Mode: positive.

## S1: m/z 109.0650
(53.0394 165)[C4H5+] (55.0187 66)[C3H3O+] (65.0393 58)[C5H5+] (67.0549 288)[C5H7+] (79.0548 407)[C6H7+] (81.0341 186)[C5H5O+] (81.0704 420)[C6H9+] (91.0547 137)[C7H7+] (94.0418 42)[C6H6O+•] (109.0650 999)[C7H9O+ precursor]
What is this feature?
Likely formula C7H8O ([M+H]+, ion C7H9O+). (p = 0.96). Energy setting: 27.5.

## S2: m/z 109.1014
(53.0394 103)[C4H5+] (55.0551 104)[C4H7+] (65.0393 43)[C5H5+] (67.0550 999)[C5H7+] (69.0706 74)[C5H9+] (79.0549 107)[C6H7+] (81.0341 163) (81.0705 342)[C6H9+] (107.0860 35) (109.1015 395)[C8H13+ precursor]
Identity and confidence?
Ion formula C8H13+; adduct and structure open. (p = 1.00). Energy setting: 27.5.

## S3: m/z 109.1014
(53.0394 80)[C4H5+] (55.0551 116)[C4H7+] (65.0393 47)[C5H5+] (67.0550 999)[C5H7+] (69.0706 69)[C5H9+] (79.0549 93)[C6H7+] (81.0341 118) (81.0705 317)[C6H9+] (107.0858 40) (109.1014 474)[C8H13+ precursor]
Annotation?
Ion formula C8H13+; adduct and structure open. (p = 1.00). Energy setting: 27.5.

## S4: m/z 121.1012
(54.0346 164) (79.0548 602)[C6H7+] (81.0452 340) (82.0530 310) (91.0546 466)[C7H7+] (93.0703 799)[C7H9+] (95.0496 289) (103.0545 231) (105.0701 999)[C8H9+] (121.1012 476)[C9H13+ precursor]
Best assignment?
Ion formula C9H13+; adduct and structure open. (p = 0.96). Energy setting: 27.5.

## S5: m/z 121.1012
(53.0394 120)[C4H5+] (55.0551 84)[C4H7+] (79.0549 361)[C6H7+] (91.0547 430)[C7H7+] (93.0703 999)[C7H9+] (95.0496 193) (103.0547 76) (105.0702 328)[C8H9+] (119.0856 60) (121.1013 218)[C9H13+ precursor]
Which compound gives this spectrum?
Ion formula C9H13+; adduct and structure open. (p = 1.00). Energy setting: 27.5.
Ranked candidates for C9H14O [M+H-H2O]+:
cyclonona-2,6-dien-1-ol, OC1C=CCCC=CCC1 0.06
nona-3,5,7-trien-2-ol, CC=CC=CC=CC(C)O 0.03
other 0.91

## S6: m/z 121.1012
(53.0394 133)[C4H5+] (67.0550 140)[C5H7+] (79.0548 617)[C6H7+] (91.0547 298)[C7H7+] (93.0703 486)[C7H9+] (95.0496 188) (103.0546 190) (105.0702 999)[C8H9+] (119.0855 152) (121.1013 488)[C9H13+ precursor]
What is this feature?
Ion formula C9H13+; adduct and structure open. (p = 0.96). Energy setting: 27.5.

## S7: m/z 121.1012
(53.0394 64)[C4H5+] (79.0549 346)[C6H7+] (91.0547 124)[C7H7+] (93.0704 167)[C7H9+] (95.0496 119) (103.0546 208) (105.0702 999)[C8H9+] (106.0780 62) (119.0857 127) (121.1013 477)[C9H13+ precursor]
Which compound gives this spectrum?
Ion formula C9H13+; adduct and structure open. (p = 1.00). Energy setting: 27.5.

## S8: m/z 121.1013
(53.0394 97)[C4H5+] (65.0394 68)[C5H5+] (79.0549 578)[C6H7+] (91.0547 331)[C7H7+] (93.0704 496)[C7H9+] (95.0496 207) (103.0546 232) (105.0702 999)[C8H9+] (119.0857 128) (121.1013 460)[C9H13+ precursor]
Annotation?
Ion formula C9H13+; adduct and structure open. (p = 0.96). Energy setting: 27.5.

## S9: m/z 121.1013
(79.0548 428)[C6H7+] (81.0453 120) (82.0531 90) (91.0547 240)[C7H7+] (93.0703 331)[C7H9+] (95.0496 172) (103.0546 225) (105.0702 999)[C8H9+] (119.0856 146) (121.1013 450)[C9H13+ precursor]
Annotation?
Ion formula C9H13+; adduct and structure open. (p = 1.00). Energy setting: 27.5.

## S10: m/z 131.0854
(84.0449 40) (85.0483 134) (85.0847 38) (91.0547 999)[C7H7+] (103.0546 162)[C8H7+] (113.0792 104) (115.0543 81)[C9H7+] (116.0623 254)[C9H8+•] (129.0700 139) (131.0855 743)[C10H11+ precursor]
What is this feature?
Ion formula C10H11+; adduct and structure open. (p = 1.00). Energy setting: 27.5.

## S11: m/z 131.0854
(70.0190 28) (85.0482 33) (91.0547 999)[C7H7+] (92.0580 49) (103.0545 77)[C8H7+] (113.0793 45) (115.0544 92)[C9H7+] (116.0623 277)[C9H8+•] (129.0699 151) (131.0855 767)[C10H11+ precursor]
What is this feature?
Ion formula C10H11+; adduct and structure open. Class: Benzene and substituted derivatives. (p = 1.00). Energy setting: 27.5.

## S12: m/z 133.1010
(79.0548 116)[C6H7+] (91.0547 369)[C7H7+] (93.0702 60)[C7H9+] (103.0546 44)[C8H7+] (105.0702 999)[C8H9+] (115.0544 76) (117.0702 91)[C9H9+] (118.0780 85) (131.0854 112) (133.1011 688)[C10H13+ precursor]
Best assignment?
Ion formula C10H13+; adduct and structure open. (p = 1.00). Energy setting: 27.5.

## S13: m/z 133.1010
(79.0548 139)[C6H7+] (91.0546 427)[C7H7+] (93.0702 73)[C7H9+] (103.0546 66)[C8H7+] (105.0701 999)[C8H9+] (115.0543 82) (117.0701 107)[C9H9+] (118.0781 98) (131.0854 122) (133.1011 886)[C10H13+ precursor]
What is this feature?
Ion formula C10H13+; adduct and structure open. Class: Benzene and substituted derivatives. (p = 1.00). Energy setting: 27.5.

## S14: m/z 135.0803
(55.0187 143)[C3H3O+] (69.0342 152)[C4H5O+] (79.0548 536)[C6H7+] (91.0547 999)[C7H7+] (105.0702 345)[C8H9+] (107.0858 512)[C8H11+] (109.0650 191)[C7H9O+] (115.0544 295) (117.0701 228)[C9H9+] (135.0803 371)[C9H11O+ precursor]
Identity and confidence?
Ion formula C9H11O+; adduct and structure open. (p = 1.00). Energy setting: 27.5.

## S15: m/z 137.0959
(67.0550 495)[C5H7+] (81.0704 429)[C6H9+] (91.0547 312)[C7H7+] (94.0418 604)[C6H6O+•] (95.0860 412)[C7H11+] (107.0494 296)[C7H7O+] (109.1015 362)[C8H13+] (122.0363 795) (122.0727 999)[C8H10O+•] (137.0960 826)[C9H13O+ precursor]
Annotation?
Likely formula C9H12O ([M+H]+, ion C9H13O+). (p = 0.96). Energy setting: 27.5.
Ranked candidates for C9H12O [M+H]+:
Mesitol, Cc1cc(C)c(O)c(C)c1 0.40
2,4,4-trimethylcyclohexa-2,5-dien-1-one, CC1=CC(C)(C)C=CC1=O 0.20
2,3,6-Trimethylphenol, Cc1ccc(C)c(O)c1C 0.06
3,4,5-trimethylphenol, Cc1cc(O)cc(C)c1C 0.05
2,3,5-trimethylphenol, Cc1cc(C)c(C)c(O)c1 0.04
other 0.25

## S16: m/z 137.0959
(55.0550 186)[C4H7+] (67.0549 999)[C5H7+] (79.0548 173)[C6H7+] (81.0705 460)[C6H9+] (91.0548 249)[C7H7+] (95.0496 174)[C6H7O+] (95.0860 272)[C7H11+] (97.0638 142) (109.1014 386)[C8H13+] (137.0961 316)[C9H13O+ precursor]
Which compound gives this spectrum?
Ion formula C9H13O+; adduct and structure open. (p = 1.00). Energy setting: 27.5.

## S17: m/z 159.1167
(76.9336 52) (91.0547 89)[C7H7+] (105.0702 241)[C8H9+] (117.0701 187)[C9H9+] (119.0857 123)[C9H11+] (129.0699 165)[C10H9+] (130.0780 54)[C10H10+•] (131.0855 327)[C10H11+] (144.0934 336)[C11H12+•] (159.1168 999)[C12H15+ precursor]
What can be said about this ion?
Ion formula C12H15+; adduct and structure open. (p = 1.00). Energy setting: 27.5.

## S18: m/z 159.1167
(91.0547 619)[C7H7+] (105.0702 241)[C8H9+] (115.0543 71)[C9H7+] (117.0701 256)[C9H9+] (119.0856 94)[C9H11+] (129.0699 184)[C10H9+] (130.0780 84)[C10H10+•] (131.0855 579)[C10H11+] (144.0933 248)[C11H12+•] (159.1167 999)[C12H15+ precursor]
What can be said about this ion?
Ion formula C12H15+; adduct and structure open. (p = 1.00). Energy setting: 27.5.

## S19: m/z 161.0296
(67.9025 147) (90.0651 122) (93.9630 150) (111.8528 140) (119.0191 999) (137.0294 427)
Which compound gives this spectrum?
No annotation. Energy setting: 27.5.

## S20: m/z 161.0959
(91.0547 999)[C7H7+] (92.0580 31) (105.0703 86)[C8H9+] (117.0701 48)[C9H9+] (119.0494 75)[C8H7O+] (119.0858 38) (128.0620 24) (133.0648 31) (133.1012 32) (161.0961 212)[C11H13O+ precursor]
Which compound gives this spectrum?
Ion formula C11H13O+; adduct and structure open. (p = 1.00). Energy setting: 27.5.

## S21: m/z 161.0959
(69.0342 88)[C4H5O+] (91.0547 129)[C7H7+] (105.0702 457)[C8H9+] (119.0857 154)[C9H11+] (121.0649 150)[C8H9O+] (128.0621 76)[C10H8+•] (133.1012 289)[C10H13+] (143.0854 106)[C11H11+] (146.0725 253)[C10H10O+•] (161.0960 999)[C11H13O+ precursor]
Annotation?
Ion formula C11H13O+; adduct and structure open. (p = 1.00). Energy setting: 27.5.
Ranked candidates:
2,8-dimethyl-3,4-dihydro-2H-chromen-4-ol, Cc1cccc2c1OC(C)CC2O as [M+H-H2O]+ 0.04
2,6-dimethyl-2H-chromene, Cc1ccc2c(c1)C=CC(C)O2 as [M+H]+ 0.03
2,7-dimethyl-2H-chromene, Cc1ccc2c(c1)OC(C)C=C2 as [M+H]+ 0.03
Cc1ccc2c(c1)C(O)C(C)CO2 as [M+H-H2O]+ (in silico) 0.03
other 0.87

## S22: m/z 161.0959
(69.0342 76)[C4H5O+] (91.0547 37)[C7H7+] (105.0701 137)[C8H9+] (128.0621 57)[C10H8+•] (133.1011 60)[C10H13+] (143.0854 67)[C11H11+] (145.0647 36)[C10H9O+] (146.0724 51)[C10H10O+•] (159.0805 46) (161.0959 999)[C11H13O+ precursor]
Which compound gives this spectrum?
Ion formula C11H13O+; adduct and structure open. (p = 1.00). Energy setting: 27.5.

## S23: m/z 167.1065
(79.0548 461)[C6H7+] (81.0705 63)[C6H9+] (91.0547 157)[C7H7+] (93.0703 735)[C7H9+] (95.0495 59)[C6H7O+] (105.0702 158)[C8H9+] (107.0858 999)[C8H11+] (121.1013 639)[C9H13+] (149.0960 241)[C10H13O+] (167.1063 58)[C10H15O2+ precursor]
What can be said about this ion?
Ion formula C10H15O2+; adduct and structure open. (p = 1.00). Energy setting: 27.5.

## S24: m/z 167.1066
(79.0549 150)[C6H7+] (81.0705 134)[C6H9+] (91.0547 153)[C7H7+] (93.0703 999)[C7H9+] (105.0702 132)[C8H9+] (107.0858 125)[C8H11+] (111.0807 269)[C7H11O+] (121.1013 783)[C9H13+] (149.0960 78)[C10H13O+] (167.1065 88)[C10H15O2+ precursor]
Identity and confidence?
Likely formula C10H14O2 ([M+H]+, ion C10H15O2+). (p = 0.94). Energy setting: 27.5.
Ranked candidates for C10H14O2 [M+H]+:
Nepetalactone, CC1=COC(=O)C2C(C)CCC12 0.08
3-propan-2-ylidene-5-prop-1-en-2-yloxolan-2-one, C=C(C)C1CC(=C(C)C)C(=O)O1 0.08
Mintlactone, CC1=C2CCC(C)CC2OC1=O 0.04
2,4-dimethyl-3-(2-methylprop-1-enyl)-2H-furan-5-one, CC(C)=CC1=C(C)C(=O)OC1C 0.04
other 0.76

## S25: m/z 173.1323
(55.0550 230)[C4H7+] (83.0498 204) (101.0601 160) (105.0702 161)[C8H9+] (111.0443 184) (117.0701 197)[C9H9+] (131.0855 999)[C10H11+] (145.1011 263)[C11H13+] (155.0702 177) (173.1324 738)[C13H17+ precursor]
Identity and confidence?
Ion formula C13H17+; adduct and structure open. (p = 1.00). Energy setting: 27.5.
Ranked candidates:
1,1,6-Trimethyl-1,2-dihydronaphthalene, Cc1ccc2c(c1)C=CCC2(C)C as [M+H]+ 0.19
4,6,7-trimethyl-1,2,3,4-tetrahydronaphthalen-1-ol, Cc1cc2c(cc1C)C(O)CCC2C as [M+H-H2O]+ 0.09
2,2,4,7-tetramethyl-1,3-dihydroinden-1-ol, Cc1ccc(C)c2c1CC(C)(C)C2O as [M+H-H2O]+ 0.05
other 0.67

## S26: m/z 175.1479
(55.0550 88)[C4H7+] (69.0706 240)[C5H9+] (91.0546 131)[C7H7+] (98.9846 143) (105.0702 299)[C8H9+] (119.0856 999)[C9H11+] (133.1011 831)[C10H13+] (145.1010 79)[C11H13+] (147.1167 124)[C11H15+] (175.1479 999)[C13H19+ precursor]
Annotation?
Ion formula C13H19+; adduct and structure open. (p = 1.00). Energy setting: 27.5.
Ranked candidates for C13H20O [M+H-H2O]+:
2,5,5-trimethyl-1,3,6,7-tetrahydronaphthalen-2-ol, CC1(O)CC=C2C(=CCCC2(C)C)C1 0.12
CC1=CC2=CC(O)CC(C)(C)C2CC1 (in silico) 0.03
other 0.85

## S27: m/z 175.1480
(69.0706 120)[C5H9+] (91.0546 98)[C7H7+] (98.9846 156) (105.0702 237)[C8H9+] (119.0857 650)[C9H11+] (133.1011 673)[C10H13+] (145.1011 127)[C11H13+] (147.1167 262)[C11H15+] (160.1248 91)[C12H16+•] (175.1481 999)[C13H19+ precursor]
What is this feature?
Ion formula C13H19+; adduct and structure open. (p = 1.00). Energy setting: 27.5.
Ranked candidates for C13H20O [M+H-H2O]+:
2,5,5-trimethyl-1,3,6,7-tetrahydronaphthalen-2-ol, CC1(O)CC=C2C(=CCCC2(C)C)C1 0.12
CC1=CC2=CC(O)CC(C)(C)C2CC1 (in silico) 0.03
other 0.85

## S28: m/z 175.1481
(55.0550 90)[C4H7+] (69.0706 262)[C5H9+] (81.0705 80)[C6H9+] (91.0547 215)[C7H7+] (98.9845 377) (105.0702 324)[C8H9+] (119.0857 987)[C9H11+] (133.1011 784)[C10H13+] (147.1167 126)[C11H15+] (175.1480 999)[C13H19+ precursor]
What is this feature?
Ion formula C13H19+; adduct and structure open. (p = 1.00). Energy setting: 27.5.
Ranked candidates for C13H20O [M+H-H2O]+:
2,5,5-trimethyl-1,3,6,7-tetrahydronaphthalen-2-ol, CC1(O)CC=C2C(=CCCC2(C)C)C1 0.12
CC1=CC2=CC(O)CC(C)(C)C2CC1 (in silico) 0.03
other 0.85

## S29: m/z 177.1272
(79.0548 368)[C6H7+] (81.0704 402)[C6H9+] (91.0547 415)[C7H7+] (93.0703 584)[C7H9+] (105.0702 275)[C8H9+] (107.0858 287)[C8H11+] (131.0855 294)[C10H11+] (133.1012 302)[C10H13+] (159.1168 460)[C12H15+] (177.1273 999)[C12H17O+ precursor]
Which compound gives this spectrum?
Ion formula C12H17O+; adduct and structure open. (p = 1.00). Energy setting: 27.5.

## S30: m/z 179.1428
(55.0551 220)[C4H7+] (67.0549 536)[C5H7+] (79.0548 226)[C6H7+] (81.0704 999)[C6H9+] (93.0703 262)[C7H9+] (95.0495 220)[C6H7O+] (95.0859 801)[C7H11+] (105.0702 264)[C8H9+] (109.1015 237)[C8H13+] (179.1428 361)[C12H19O+ precursor]
Identity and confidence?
Ion formula C12H19O+; adduct and structure open. (p = 1.00). Energy setting: 27.5.

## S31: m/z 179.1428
(81.0704 221)[C6H9+] (91.0547 289)[C7H7+] (95.0860 221)[C7H11+] (105.0702 231)[C8H9+] (119.0493 246) (121.1013 237)[C9H13+] (123.0806 999)[C8H11O+] (135.1168 237)[C10H15+] (137.1324 230)[C10H17+] (179.1428 291)[C12H19O+ precursor]
Identity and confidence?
Likely formula C12H18O ([M+H]+, ion C12H19O+). (p = 0.72). Energy setting: 27.5.

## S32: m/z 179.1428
(67.0549 433)[C5H7+] (81.0704 999)[C6H9+] (91.0546 362)[C7H7+] (93.0703 409)[C7H9+] (95.0859 717)[C7H11+] (105.0701 386)[C8H9+] (119.0856 529)[C9H11+] (133.1010 338)[C10H13+] (161.1323 810)[C12H17+] (179.1428 810)[C12H19O+ precursor]
What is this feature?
Ion formula C12H19O+; adduct and structure open. (p = 1.00). Energy setting: 27.5.
Ranked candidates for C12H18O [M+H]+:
2-(cyclohexen-1-yl)cyclohexan-1-one, O=C1CCCCC1C1=CCCCC1 0.11
other 0.89

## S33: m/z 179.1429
(67.0550 999)[C5H7+] (79.0548 695)[C6H7+] (81.0705 939)[C6H9+] (83.0497 355)[C5H7O+] (91.0547 545)[C7H7+] (93.0703 420)[C7H9+] (95.0860 725)[C7H11+] (97.0652 363)[C6H9O+] (119.0857 301)[C9H11+] (179.1430 519)[C12H19O+ precursor]
What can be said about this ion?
Ion formula C12H19O+; adduct and structure open. (p = 1.00). Energy setting: 27.5.

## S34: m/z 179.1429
(67.0550 407)[C5H7+] (81.0705 999)[C6H9+] (91.0547 428)[C7H7+] (93.0704 475)[C7H9+] (95.0860 835)[C7H11+] (105.0702 458)[C8H9+] (119.0857 657)[C9H11+] (133.1011 447)[C10H13+] (161.1324 946)[C12H17+] (179.1429 980)[C12H19O+ precursor]
Which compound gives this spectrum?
Ion formula C12H19O+; adduct and structure open. (p = 1.00). Energy setting: 27.5.
Ranked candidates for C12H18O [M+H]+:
2-(cyclohexen-1-yl)cyclohexan-1-one, O=C1CCCCC1C1=CCCCC1 0.11
other 0.89

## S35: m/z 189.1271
(105.0702 158)[C8H9+] (119.0855 195)[C9H11+] (141.0697 114)[C11H9+] (145.1010 209)[C11H13+] (147.1166 134)[C11H15+] (156.0932 575)[C12H12+•] (159.1167 168)[C12H15+] (171.1167 746)[C13H15+] (174.1039 114)[C12H14O+•] (189.1272 999)[C13H17O+ precursor]
Best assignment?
Ion formula C13H17O+; adduct and structure open. (p = 1.00). Energy setting: 27.5.

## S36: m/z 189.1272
(105.0702 326)[C8H9+] (119.0857 745)[C9H11+] (131.0856 376)[C10H11+] (145.1011 491)[C11H13+] (147.0804 318)[C10H11O+] (147.1167 474)[C11H15+] (156.0933 454)[C12H12+•] (161.0598 306) (171.1167 504)[C13H15+] (189.1272 999)[C13H17O+ precursor]
Identity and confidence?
Ion formula C13H17O+; adduct and structure open. (p = 1.00). Energy setting: 27.5.

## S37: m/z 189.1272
(69.0342 94)[C4H5O+] (105.0701 148)[C8H9+] (119.0855 207)[C9H11+] (141.0695 130)[C11H9+] (145.1011 191)[C11H13+] (147.1165 106)[C11H15+] (156.0933 805)[C12H12+•] (159.1168 173)[C12H15+] (171.1167 878)[C13H15+] (189.1272 999)[C13H17O+ precursor]
Identity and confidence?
Ion formula C13H17O+; adduct and structure open. (p = 1.00). Energy setting: 27.5.

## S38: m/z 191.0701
(91.0547 208)[C7H7+] (103.0545 806)[C8H7+] (105.0702 330)[C8H9+] (107.0494 328)[C7H7O+] (118.0415 177)[C8H6O+•] (131.0491 400)[C9H7O+] (135.0803 345)[C9H11O+] (148.0517 477)[C9H8O2+•] (163.0752 999)[C10H11O2+] (191.0698 499)[C11H11O3+ precursor]
Identity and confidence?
Ion formula C11H11O3+; adduct and structure open. (p = 1.00). Energy setting: 27.5.

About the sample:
Study organism: Oenanthe javanica
Mass spectrometer: Q Exactive
Dataset: Reference metabolome of Oenanthe javanica, several tissues, redundant spectra removed
